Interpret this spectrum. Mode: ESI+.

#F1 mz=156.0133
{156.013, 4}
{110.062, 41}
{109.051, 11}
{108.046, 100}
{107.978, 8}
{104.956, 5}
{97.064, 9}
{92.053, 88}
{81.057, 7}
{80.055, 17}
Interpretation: The ion is C3H10NO2S2+. Possibly formed in the source. Estimated probability 0.92. Retention time: 151 s.
Peaks:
  156.013 = C3H10NO2S2+ (precursor)
  108.046 = C3H10NOS+ (loss of OS)
  92.053 = C3H10NS+ (loss of O2S)

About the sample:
MS platform: maXis
Sample: run type: blank
Dataset: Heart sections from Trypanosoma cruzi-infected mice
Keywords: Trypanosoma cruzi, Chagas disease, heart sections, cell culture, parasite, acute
